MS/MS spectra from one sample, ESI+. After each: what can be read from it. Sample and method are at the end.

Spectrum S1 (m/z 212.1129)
85.028 100 C4H5O2+ (loss of C3H13NO4)
89.060 5 C4H9O2+ (loss of C3H9NO4)
91.039 83 C3H7O3+ (loss of C4H11NO3)
97.028 41 C5H5O2+ (loss of C2H13NO4)
99.044 8 C5H7O2+ (loss of C2H11NO4)
113.964 5
115.039 5 C5H7O3+ (loss of C2H11NO3)
127.039 53 C6H7O3+ (loss of CH11NO3)
145.050 70 C6H9O4+ (loss of CH9NO2)
152.070 4
152.143 16
163.060 51 C6H11O5+ (loss of CH7NO)
170.154 35
170.989 5
174.985 18
189.001 53
194.081 7
198.001 5
Annotation: C7H18NO6+; most likely C7H14O6 as [M+NH4]+. No structure assigned. Likely class: Organooxygen compounds. (p = 0.96). Elutes at 47 s.
Candidates for C7H14O6 [M+NH4]+, with the chance of each: 0.49 Methyl beta-galactoside, COC1OC(CO)C(O)C(O)C1O | 0.11 1-(5-hydroxy-4-methoxy-1,3-dioxan-2-yl)ethane-1,2-diol, COC1OC(C(O)CO)OCC1O | 0.40 not listed

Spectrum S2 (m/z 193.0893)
75.044 19 C3H7O2+ (loss of C5H10OS)
84.044 3
85.029 3
87.044 24 C4H7O2+ (loss of C4H10OS)
89.023 17 C3H5O3+ (loss of C5H12S)
97.028 4
99.044 19 C5H7O2+ (loss of C3H10OS)
103.039 11 C4H7O3+ (loss of C4H10S)
113.060 5 C6H9O2+ (loss of C2H8OS)
115.039 3
118.086 3
119.091 5
120.053 3
131.070 100 C6H11O3+ (loss of C2H6S)
147.081 4
161.100 7
174.953 14
193.088 29 C8H17O3S+ (precursor)
Annotation: Tentative composition C8H17O3S+. (p = 0.90). Elutes at 52 s.
Candidates for C8H17O3S [M]+, with the chance of each: 0.12 COC(=O)C(O)CCC[S+](C)C (in silico) | 0.03 COC(=O)C(CC[S+](C)C)OC (in silico) | 0.85 not listed

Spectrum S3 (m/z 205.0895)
83.049 43 C5H7O+ (loss of C4H10O2S)
85.029 6 C4H5O2+ (loss of C5H12OS)
85.065 3
87.044 25 C4H7O2+ (loss of C5H10OS)
97.065 4
99.044 12 C5H7O2+ (loss of C4H10OS)
111.044 100 C6H7O2+ (loss of C3H10OS)
113.060 31 C6H9O2+ (loss of C3H8OS)
115.039 96 C5H7O3+ (loss of C4H10S)
115.075 19 C6H11O2+ (loss of C3H6OS)
127.039 4
141.091 3
143.070 55 C7H11O3+ (loss of C2H6S)
159.080 3
159.117 2
173.045 4
182.011 3
205.089 65 C9H17O3S+ (precursor)
Annotation: Tentative composition C9H17O3S+. (p = 0.60). Elutes at 63 s.

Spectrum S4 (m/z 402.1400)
87.044 57 C4H7O2+
89.060 51 C4H9O2+
111.044 100 C6H7O2+
129.055 27 C6H9O3+
133.086 37 C6H13O3+
155.070 51 C8H11O3+
199.097 31 C10H15O4+
275.091 33 C15H15O5+ (loss of C2H9NO5)
303.086 40 C16H15O6+ (loss of CH9NO4)
303.122 33
321.097 58 C16H17O7+ (loss of CH7NO3)
339.108 40 C16H19O8+ (loss of CH5NO2)
349.092 55 C17H17O8+ (loss of 2 H2O + NH3)
349.129 49
367.102 86 C17H19O9+ (loss of H2O + NH3)
367.140 31
385.109 42
385.205 38
Annotation: The ion is C17H24NO10+. (p = 0.99). Elutes at 164 s.

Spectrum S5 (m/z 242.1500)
80.050 4 C5H6N+ (loss of C6H14N2O3)
97.065 4
164.107 14 C10H14NO+ (loss of CH6N2O2)
182.118 24 C10H16NO2+ (loss of CH4N2O)
200.128 90 C10H18NO3+ (loss of CH2N2)
224.139 3
224.165 2
225.124 2
242.150 100 C11H20N3O3+ (precursor)
Annotation: C11H20N3O3+; most likely C11H19N3O3 as [M+H]+. No structure assigned. (p = 0.97). Elutes at 166 s.
Candidates for C11H19N3O3 [M+H]+, with the chance of each: 0.12 CC1(O)CC2CNC(=N)NC2(C)C(=O)CC1O | 0.09 CC12CC3CNC(=N)NC3(C)C(O)(CC1O)O2 | 0.79 not listed

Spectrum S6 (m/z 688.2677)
84.045 38 C4H6NO+
122.060 23 C7H8NO+
130.050 19 C5H8NO3+
144.066 100 C6H10NO3+
150.055 43 C8H8NO2+
161.093 15 C6H13N2O3+
168.066 25 C8H10NO3+
182.081 75 C9H12NO3+
195.077 16 C9H11N2O3+
196.061 12 C9H10NO4+
210.076 30 C10H12NO4+
227.103 22 C10H15N2O4+
241.082 19 C10H13N2O5+
255.098 46 C11H15N2O5+
269.114 14 C12H17N2O5+
273.108 17 C11H17N2O6+
610.240 11
656.246 12
Annotation: C28H42N5O15+; most likely C28H41N5O15 as [M+H]+. No structure assigned. (p = 0.90). Elutes at 203 s.

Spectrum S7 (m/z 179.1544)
83.086 3 C6H11+ (loss of C5H8N2)
97.076 65 C5H9N2+ (loss of C6H10)
105.070 1
117.070 4
119.086 1
133.101 1
137.060 1
179.155 100 C11H19N2+ (precursor)
Annotation: C11H19N2+; most likely C11H18N2 as [M+H]+. No structure assigned. (p = 0.96). Elutes at 207 s.

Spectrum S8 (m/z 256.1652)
80.050 8 C5H6N+ (loss of C7H16N2O3)
97.065 2
119.085 4
136.112 2
147.080 3
164.107 24 C10H14NO+ (loss of C2H8N2O2)
182.117 3
196.133 34 C11H18NO2+ (loss of CH4N2O)
214.144 100 C11H20NO3+ (loss of CH2N2)
256.165 100 C12H22N3O3+ (precursor)
Annotation: C12H22N3O3+; most likely C12H21N3O3 as [M+H]+. No structure assigned. (p = 0.88). Elutes at 232 s.

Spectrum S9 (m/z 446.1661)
89.060 100 C4H9O2+
133.086 73 C6H13O3+
287.092 26 C16H15O5+ (loss of C3H13NO6)
301.107 27 C17H17O5+ (loss of C2H11NO6)
305.102 22 C16H17O6+ (loss of C3H11NO5)
319.118 27 C17H19O6+ (loss of C2H9NO5)
333.101 24
347.112 39 C18H19O7+ (loss of CH9NO4)
347.149 26
351.107 38 C17H19O8+ (loss of C2H9NO3)
365.123 48 C18H21O8+ (loss of CH7NO3)
365.161 24
375.146 34
383.132 32
393.110 42
393.162 41 C16H27NO10+•
411.121 51
411.167 32
Annotation: The ion is C19H28NO11+. (p = 0.91). Elutes at 252 s.

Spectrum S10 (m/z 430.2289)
89.060 7 C4H9O2+
103.039 44 C4H7O3+
103.075 9 C5H11O2+
117.055 100 C5H9O3+
127.075 5 C7H11O2+
147.065 5 C6H11O4+
161.081 11 C7H13O4+
289.107 6
303.122 5
317.102 5
331.118 7
335.112 6
349.129 9
367.139 6
377.123 9
377.161 7
395.134 16
430.226 12 C17H36NO11+ (precursor)
Annotation: C17H36NO11+; most likely C17H32O11 as [M+NH4]+. No structure assigned. Likely class: Carboxylic acids and derivatives. (p = 0.99). Elutes at 268 s.
Candidates for C17H32O11 [M+NH4]+, with the chance of each: 0.44 COC(=O)COCCOCCOCCOCCOCCOCCOCC(=O)O | 0.56 not listed

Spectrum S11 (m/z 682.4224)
83.049 2
87.044 15 C4H7O2+
89.060 100 C4H9O2+
101.060 13 C5H9O2+
127.075 2
131.071 2
133.086 87 C6H13O3+
145.086 8 C7H13O3+
177.112 25 C8H17O4+
221.138 2
283.174 2
665.393 5 C29H61O16+ (loss of NH3)
Annotation: C29H64NO16+; most likely C29H60O16 as [M+NH4]+. No structure assigned. (p = 0.79). Elutes at 270 s.
Candidates for C29H60O16 [M+NH4]+, with the chance of each: 0.09 OCCOCCOCCOCCOCCOCCOCCOCC(O)COCCOCCOCCOCCOCCOCCO (in silico) | 0.05 COC(O)COCCOCCOCCOCCOCCOCCOCCOCCOCCOCCOCCOCCOCCO | 0.03 OCCOCCOCCOCCOCCOCCOCC(O)CC(O)COCCOCCOCCOCCOCCOCCO (in silico) | 0.83 not listed

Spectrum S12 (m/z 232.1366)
81.070 3
93.070 7 C7H9+ (loss of C4H13NO2S)
95.086 5 C7H11+ (loss of C4H11NO2S)
107.086 4 C8H11+ (loss of C3H11NO2S)
113.042 8 C6H9S+ (loss of C5H13NO2)
127.058 11 C7H11S+ (loss of C4H11NO2)
135.117 18 C10H15+ (loss of CH7NO2S)
139.075 2
169.105 100 C10H17S+ (loss of CH5NO2)
174.128 3
181.122 4 C11H17O2+ (loss of H5NS)
186.131 4
187.115 4
189.111 5
190.050 8
197.100 3
215.110 54 C11H19O2S+ (loss of NH3)
232.135 9 C11H22NO2S+ (precursor)
Annotation: The ion is C11H22NO2S+. Likely class: Carboxylic acids and derivatives. (p = 0.99). Elutes at 297 s.

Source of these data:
Source given for the study: environmental samples
MS platform: Q Exactive
Study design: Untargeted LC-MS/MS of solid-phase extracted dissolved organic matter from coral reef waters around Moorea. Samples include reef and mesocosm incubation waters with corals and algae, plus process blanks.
Extract: solid-phase extraction (PPL)
Setting: coral reef, Moorea
Material: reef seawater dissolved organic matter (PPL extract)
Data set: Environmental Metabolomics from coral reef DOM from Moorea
